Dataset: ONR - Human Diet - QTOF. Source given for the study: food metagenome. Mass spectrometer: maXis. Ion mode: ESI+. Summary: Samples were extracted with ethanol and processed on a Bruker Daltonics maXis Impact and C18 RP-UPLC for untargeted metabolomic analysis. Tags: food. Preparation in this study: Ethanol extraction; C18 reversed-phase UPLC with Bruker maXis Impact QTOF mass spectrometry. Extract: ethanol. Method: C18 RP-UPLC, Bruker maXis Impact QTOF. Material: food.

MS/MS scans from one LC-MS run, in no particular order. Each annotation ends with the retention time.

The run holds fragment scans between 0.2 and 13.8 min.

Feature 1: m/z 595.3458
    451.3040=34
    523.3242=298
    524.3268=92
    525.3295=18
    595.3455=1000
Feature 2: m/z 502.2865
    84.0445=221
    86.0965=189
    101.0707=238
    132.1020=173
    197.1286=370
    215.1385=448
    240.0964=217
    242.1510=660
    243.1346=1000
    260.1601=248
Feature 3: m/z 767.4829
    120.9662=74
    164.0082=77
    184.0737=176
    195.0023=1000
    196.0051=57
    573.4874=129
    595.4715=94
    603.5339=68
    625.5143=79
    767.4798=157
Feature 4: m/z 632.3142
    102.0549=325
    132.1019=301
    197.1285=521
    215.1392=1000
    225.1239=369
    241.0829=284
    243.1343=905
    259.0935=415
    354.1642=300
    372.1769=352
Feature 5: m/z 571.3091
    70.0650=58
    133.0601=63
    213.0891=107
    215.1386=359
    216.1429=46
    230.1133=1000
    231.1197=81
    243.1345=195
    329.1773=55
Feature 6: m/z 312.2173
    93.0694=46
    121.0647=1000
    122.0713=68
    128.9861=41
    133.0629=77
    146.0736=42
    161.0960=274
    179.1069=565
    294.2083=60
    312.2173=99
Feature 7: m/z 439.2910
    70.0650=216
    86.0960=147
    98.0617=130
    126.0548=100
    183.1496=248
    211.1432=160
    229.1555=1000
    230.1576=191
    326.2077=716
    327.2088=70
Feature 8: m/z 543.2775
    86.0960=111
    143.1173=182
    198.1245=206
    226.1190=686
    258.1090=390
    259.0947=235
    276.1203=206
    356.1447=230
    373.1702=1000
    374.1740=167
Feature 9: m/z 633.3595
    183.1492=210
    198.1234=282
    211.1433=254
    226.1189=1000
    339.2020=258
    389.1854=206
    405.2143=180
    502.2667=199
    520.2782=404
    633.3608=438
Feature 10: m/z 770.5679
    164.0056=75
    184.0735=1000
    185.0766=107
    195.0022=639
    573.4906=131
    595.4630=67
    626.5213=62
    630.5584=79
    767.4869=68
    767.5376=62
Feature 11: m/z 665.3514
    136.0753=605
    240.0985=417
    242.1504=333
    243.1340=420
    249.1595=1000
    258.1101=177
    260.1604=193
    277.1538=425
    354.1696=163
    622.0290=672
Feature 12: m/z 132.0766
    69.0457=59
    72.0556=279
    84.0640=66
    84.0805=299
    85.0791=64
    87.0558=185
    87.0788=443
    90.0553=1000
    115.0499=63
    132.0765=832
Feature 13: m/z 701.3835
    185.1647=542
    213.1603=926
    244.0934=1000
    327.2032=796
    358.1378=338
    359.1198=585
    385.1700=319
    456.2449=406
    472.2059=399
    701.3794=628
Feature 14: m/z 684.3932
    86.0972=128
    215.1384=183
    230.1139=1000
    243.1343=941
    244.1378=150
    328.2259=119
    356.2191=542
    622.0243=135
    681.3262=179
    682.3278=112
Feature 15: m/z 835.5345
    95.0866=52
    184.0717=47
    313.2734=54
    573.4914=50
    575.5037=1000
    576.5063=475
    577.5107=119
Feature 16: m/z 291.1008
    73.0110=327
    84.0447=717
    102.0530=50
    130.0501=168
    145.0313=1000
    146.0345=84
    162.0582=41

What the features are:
1 (595.3458): Likely formula C30H52O10 ([M+Na]+, ion C30H52NaO10+). Likely class: Carboxylic acids and derivatives. (p = 0.97). tR 10.0 min.
Candidates for C30H52O10 [M+Na]+, with the chance of each: 0.23 CC(C)CCCCCCCCCCCCCCC(=O)OC(C)C(=O)OC(C)C(=O)OC(C)C(=O)OC(C)C(=O)O; 0.15 CCCCCCCCCCCCCCCCCC(=O)OC(C)C(=O)OC(C)C(=O)OC(C)C(=O)OC(C)C(=O)O; 0.62 not listed
2 (502.2865): Ion formula C22H40N5O8+; adduct and structure open. tR 3.5 min.
Peaks: 260.1601: C11H22N3O4+; 243.1346: C11H19N2O4+; 215.1385: C10H19N2O3+; 197.1286: C10H17N2O2+; 132.1020: C6H14NO2+; 101.0707: C4H9N2O+; 86.0965: C5H12N+; 84.0445: C4H6NO+
3 (767.4829): Tentative composition C40H73NaO10P+. tR 9.7 min.
Peaks: 767.4798: C40H73NaO10P+ precursor; 625.5143: C39H70NaO4+; 195.0023: C3H9NaO6P+; 184.0737: C9H12O4+•
4 (632.3142): Likely formula C27H45N5O12 ([M+H]+, ion C27H46N5O12+). (p = 0.99). tR 3.7 min.
Peaks: 372.1769: C16H26N3O7+; 354.1642: C16H24N3O6+; 259.0935: C10H15N2O6+; 243.1343: C11H19N2O4+; 241.0829: C10H13N2O5+; 225.1239: C11H17N2O3+; 215.1392: C10H19N2O3+; 197.1285: C10H17N2O2+; 132.1019: C6H14NO2+; 102.0549: C4H8NO2+
5 (571.3091): Likely formula C25H42N6O9 ([M+H]+, ion C25H43N6O9+). tR 3.2 min.
Peaks: 329.1773: C9H25N6O7+; 230.1133: C9H16N3O4+; 215.1386: C10H19N2O3+; 213.0891: C10H9N6+; 133.0601: C4H9N2O3+; 70.0650: C4H8N+
Candidates for C25H42N6O9 [M+H]+, with the chance of each: 0.49 CCC(C)C(NC(=O)C(N)CCC(=O)O)C(=O)NC(C(=O)N1CCCC1C(=O)NC(CC(N)=O)C(=O)O)C(C)C; 0.51 not listed
6 (312.2173): Tentative composition C17H30NO4+. (p = 0.66). tR 3.3 min.
Peaks: 312.2173: C17H30NO4+ precursor; 179.1069: C11H15O2+; 161.0960: C11H13O+; 121.0647: C8H9O+; 93.0694: C7H9+
7 (439.2910): Likely formula C22H38N4O5 ([M+H]+, ion C22H39N4O5+). Likely class: Polypeptides. tR 3.9 min.
Peaks: 326.2077: C16H28N3O4+; 229.1555: C11H21N2O3+; 211.1432: C11H19N2O2+; 183.1496: C10H19N2O+; 126.0548: C6H8NO2+; 86.0960: C5H12N+; 70.0650: C4H8N+
Candidates for C22H38N4O5 [M+H]+, with the chance of each: 0.04 CC(C)CC(N)C(=O)N1CCCC1C(=O)N1CCCC1C(=O)NC(CC(C)C)C(=O)O; 0.04 CCC(C)C(NC(=O)C1CCCN1C(=O)C1CCCN1C(=O)C(N)CC(C)C)C(=O)O (in silico); 0.03 CCC(C)C(N)C(=O)N1CCCC1C(=O)N1CCCC1C(=O)NC(C(=O)O)C(C)CC (in silico); 0.03 CCC(C)C(N)C(=O)N1CCCC1C(=O)N1CCCC1C(=O)NC(CC(C)C)C(=O)O (in silico); 0.86 not listed
8 (543.2775): Likely formula C23H38N6O9 ([M+H]+, ion C23H39N6O9+). tR 3.0 min.
Peaks: 373.1702: C15H25N4O7+; 356.1447: C15H22N3O7+; 259.0947: C11H11N6O2+; 258.1090: C10H16N3O5+; 226.1190: C10H16N3O3+; 198.1245: C9H16N3O2+; 143.1173: C7H15N2O+; 86.0960: C5H12N+
Candidates for C23H38N6O9 [M+H]+, with the chance of each: 0.12 CCC(C)C(NC(=O)CN)C(=O)N1CCCC1C(=O)NC(CCC(N)=O)C(=O)NC(CCC(=O)O)C(=O)O (in silico); 0.09 CC(C)CC(NC(=O)CN)C(=O)N1CCCC1C(=O)NC(CCC(N)=O)C(=O)NC(CCC(=O)O)C(=O)O (in silico); 0.79 not listed
9 (633.3595): Likely formula C31H48N6O8 ([M+H]+, ion C31H49N6O8+). tR 4.1 min.
Peaks: 633.3608: C31H49N6O8+ precursor; 502.2667: C25H36N5O6+; 405.2143: C20H29N4O5+; 226.1189: C10H16N3O3+; 211.1433: C11H19N2O2+; 198.1234: C9H16N3O2+; 183.1492: C10H19N2O+
Candidates for C31H48N6O8 [M+H]+, with the chance of each: 0.13 CC(C)CC(N)C(=O)N1CCCC1C(=O)NC(CCC(N)=O)C(=O)NC(Cc1ccc(O)cc1)C(=O)NC(CC(C)C)C(=O)O; 0.07 CCC(C)C(N)C(=O)N1CCCC1C(=O)NC(CCC(N)=O)C(=O)NC(Cc1ccc(O)cc1)C(=O)NC(C(=O)O)C(C)CC (in silico); 0.04 CCC(C)C(N)C(=O)N1CCCC1C(=O)NC(CCC(N)=O)C(=O)NC(Cc1ccc(O)cc1)C(=O)NC(CC(C)C)C(=O)O (in silico); 0.76 not listed
10 (770.5679): Ion formula C43H81NO8P+; adduct and structure open. tR 8.9 min.
Peaks: 630.5584: C37H77NO4P+; 184.0735: C5H15NO4P+
11 (665.3514): Likely formula C31H48N6O10 ([M+H]+, ion C31H49N6O10+). tR 3.9 min.
Peaks: 354.1696: C21H24NO4+; 277.1538: C15H21N2O3+; 260.1604: C11H22N3O4+; 249.1595: C14H21N2O2+; 243.1340: C11H19N2O4+; 242.1504: C11H20N3O3+; 240.0985: C10H14N3O4+; 136.0753: C8H10NO+
Candidates for C31H48N6O10 [M+H]+, with the chance of each: 0.07 CC(C)CC(NC(=O)C(CCC(N)=O)NC(=O)C(CCC(=O)O)NC(=O)C(CC(C)C)NC(=O)C(N)Cc1ccc(O)cc1)C(=O)O (in silico); 0.04 CCC(C)C(NC(=O)C(CCC(N)=O)NC(=O)C(CCC(=O)O)NC(=O)C(CC(C)C)NC(=O)C(N)Cc1ccc(O)cc1)C(=O)O (in silico); 0.03 CCC(C)C(NC(=O)C(N)Cc1ccc(O)cc1)C(=O)NC(CCC(=O)O)C(=O)NC(CCC(N)=O)C(=O)NC(CC(C)C)C(=O)O (in silico); 0.86 not listed
12 (132.0766): Likely formula C4H9N3O2 ([M+H]+, ion C4H10N3O2+). (p = 0.98). tR 0.3 min.
Peaks: 132.0765: C4H10N3O2+ precursor; 115.0499: C4H7N2O2+ (loss of NH3); 90.0553: C3H8NO2+ (loss of CH2N2); 87.0558: C3H7N2O+ (loss of CH3NO); 69.0457: C3H5N2+ (loss of CH5NO2)
Candidates for C4H9N3O2 [M+H]+, with the chance of each: 0.44 Creatine, CN(CC(=O)O)C(=N)N; 0.10 2-carbamimidamidopropanoic acid, CC(NC(=N)N)C(=O)O; 0.03 2-[[(E)-aminomethylideneamino]-methylamino]acetic acid, CN(CC(=O)O)N=CN; 0.43 not listed
13 (701.3835): Likely formula C30H52N8O11 ([M+H]+, ion C30H53N8O11+). (p = 0.97). tR 3.6 min.
Peaks: 701.3794: C30H53N8O11+ precursor; 213.1603: C11H21N2O2+; 185.1647: C10H21N2O+
14 (684.3932): Likely formula C31H53N7O10 ([M+H]+, ion C31H54N7O10+). tR 3.8 min.
Peaks: 215.1384: C10H19N2O3+; 86.0972: C5H12N+
15 (835.5345): Likely formula C43H79O13P ([M+H]+, ion C43H80O13P+). (p = 0.93). tR 8.0 min.
Peaks: 575.5037: C37H67O4+; 313.2734: C19H37O3+
16 (291.1008): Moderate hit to Glutamyl-S-allylcysteine, C=CCSCC(NC(=O)CCC(N)C(=O)O)C(=O)O; C11H18N2O5S as [M+H]+. The formula is firmer than the structure. tR 1.0 min.
Peaks: 162.0582: C6H12NO2S+; 145.0313: C6H9O2S+; 130.0501: C5H8NO3+; 84.0447: C4H6NO+; 73.0110: C3H5S+
